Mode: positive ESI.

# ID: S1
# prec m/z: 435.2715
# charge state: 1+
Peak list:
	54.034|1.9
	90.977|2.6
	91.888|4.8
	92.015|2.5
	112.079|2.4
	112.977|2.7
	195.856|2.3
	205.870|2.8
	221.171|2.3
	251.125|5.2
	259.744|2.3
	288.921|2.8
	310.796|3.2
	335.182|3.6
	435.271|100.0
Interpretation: No annotation. RT = 3.7 min

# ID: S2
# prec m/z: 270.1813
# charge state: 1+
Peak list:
	95.049|3.8 <C6H7O+>
	99.044|4.7 <C5H7O2+>
	109.102|4.8 <C8H13+>
	114.067|9.3 <C4H8N3O+>
	131.086|3.7 <C10H11+>
	149.096|3.8 <C10H13O+>
	154.122|5.8 <C9H16NO+>
	166.123|6.7 <C10H16NO+>
	167.106|3.6 <C10H15O2+>
	168.077|14.9 <C7H10N3O2+>
	192.911|4.7
	206.165|24.5 <C12H20N3+>
	211.133|4.9 <C12H19O3+>
	224.176|7.2 <C12H22N3O+>
	234.160|24.6 <C13H20N3O+>
	252.171|84.9 <C13H22N3O2+>
	253.174|7.9
	270.181|100.0 <C13H24N3O3+ (precursor)>
Interpretation: C13H24N3O3+; most likely C13H23N3O3 as [M+H]+. No structure assigned. RT = 2.4 min

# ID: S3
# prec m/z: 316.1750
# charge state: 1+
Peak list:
	71.050|9.4 <C4H7O+>
	91.888|9.6
	95.086|7.0 <C7H11+>
	97.065|7.2 <C6H9O+>
	99.045|69.0 <C5H7O2+>
	111.081|27.2 <C7H11O+>
	119.086|9.6 <C9H11+>
	123.081|16.2 <C8H11O+>
	125.060|8.5 <C7H9O2+>
	127.076|7.5 <C7H11O2+>
	137.097|6.0 <C9H13O+>
	155.107|6.1 <C9H15O2+>
	165.091|27.4 <C10H13O2+>
	183.102|100.0 <C10H15O3+>
	184.105|7.8
	191.066|6.6
	281.175|12.9
	283.153|44.2
Interpretation: C15H26NO6+; most likely C15H22O6 as [M+NH4]+. No structure assigned. RT = 3.0 min

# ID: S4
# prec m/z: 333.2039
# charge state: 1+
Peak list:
	81.071|5.3 <C6H9+>
	93.070|5.2 <C7H9+>
	95.086|5.8 <C7H11+>
	97.065|11.2 <C6H9O+>
	99.081|5.3 <C6H11O+>
	121.101|5.0 <C9H13+>
	123.081|6.2 <C8H11O+>
	135.117|5.1 <C10H15+>
	137.060|5.4 <C8H9O2+>
	140.068|5.1
	149.060|11.0 <C9H9O2+>
	217.081|9.7
	277.143|5.7 <C14H22NaO4+>
	277.177|7.9 <C15H26NaO3+>
	279.205|5.3
	286.745|5.0
	317.209|9.6
	333.204|100.0 <C18H30NaO4+ (precursor)>
Interpretation: Composition C18H30NaO4+; not identified further. Another ion of the same compound would help confirm this. RT = 3.6 min

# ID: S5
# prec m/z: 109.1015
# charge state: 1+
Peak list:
	55.055|5.5 <C4H7+>
	67.055|100.0 <C5H7+>
	68.058|5.5
	77.999|8.0
	81.071|23.2 <C6H9+>
	86.007|4.7
	87.005|72.1
	88.005|4.5
	96.010|8.3
	100.025|4.9
	105.004|10.0
	109.102|69.1 <C8H13+ (precursor)>
Interpretation: Composition C8H13+; not identified further. Possibly formed in the source. RT = 2.5 min

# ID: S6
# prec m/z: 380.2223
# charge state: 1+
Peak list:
	91.055|47.9 <C7H7+>
	91.887|2.8
	92.058|5.8
	107.144|2.9
	125.096|3.5 <C8H13O+>
	127.112|3.8 <C8H15O+>
	139.075|2.7 <C8H11O2+>
	142.850|2.7
	151.075|3.6 <C9H11O2+>
	157.100|3.0
	210.089|4.6
	230.263|2.8
	243.139|3.4 <C16H19O2+>
	260.095|3.7
	273.147|3.0
	329.732|3.6
	362.211|3.3
	380.223|100.0 <C24H30NO3+ (precursor)>
Interpretation: Composition C24H30NO3+; not identified further. RT = 3.3 min

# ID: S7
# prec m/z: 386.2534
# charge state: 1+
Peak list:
	97.065|14.6 <C6H9O+>
	99.045|26.3 <C5H7O2+>
	101.060|15.9 <C5H9O2+>
	107.086|13.4 <C8H11+>
	111.081|17.7 <C7H11O+>
	123.081|12.8 <C8H11O+>
	125.097|18.7 <C8H13O+>
	147.117|13.1 <C11H15+>
	167.107|18.6 <C10H15O2+>
	183.102|28.5 <C10H15O3+>
	189.128|15.2 <C13H17O+>
	195.102|13.6 <C11H15O3+>
	209.117|14.8 <C12H17O3+>
	293.175|39.1 <C17H25O4+>
	315.196|19.1 <C20H27O3+>
	333.206|41.7 <C20H29O4+>
	351.217|100.0 <C20H31O5+>
	352.221|24.5
Interpretation: C20H36NO6+; most likely C20H32O6 as [M+NH4]+. No structure assigned. RT = 3.8 min

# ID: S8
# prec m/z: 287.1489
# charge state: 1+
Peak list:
	90.977|13.0
	99.045|30.0 <C5H7O2+>
	107.050|22.5 <C7H7O+>
	111.081|10.4 <C7H11O+>
	123.081|10.9 <C8H11O+>
	127.075|10.7 <C7H11O2+>
	127.112|12.0 <C8H15O+>
	135.081|18.7 <C9H11O+>
	149.096|14.5 <C10H13O+>
	163.075|44.2
	167.070|100.0 <C9H11O3+>
	167.107|14.8 <C10H15O2+>
	168.074|11.9
	183.102|13.0 <C10H15O3+>
	195.102|28.0 <C11H15O3+>
	207.138|30.3 <C13H19O2+>
	213.112|36.8 <C11H17O4+>
	221.076|32.3
Interpretation: C14H23O6+; most likely C14H22O6 as [M+H]+. No structure assigned. RT = 2.6 min.
Ranked candidates for C14H22O6 [M+H]+: COc1cc(CCCO)cc(OC)c1OC(CO)CO (0.33) | CCOC(=O)C(O)C1(C)CCC(C2(C)CCC(=O)O2)O1 (0.05) | other (0.62)

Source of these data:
Source given for the study: Homo sapiens
Instrument: Q Exactive
Study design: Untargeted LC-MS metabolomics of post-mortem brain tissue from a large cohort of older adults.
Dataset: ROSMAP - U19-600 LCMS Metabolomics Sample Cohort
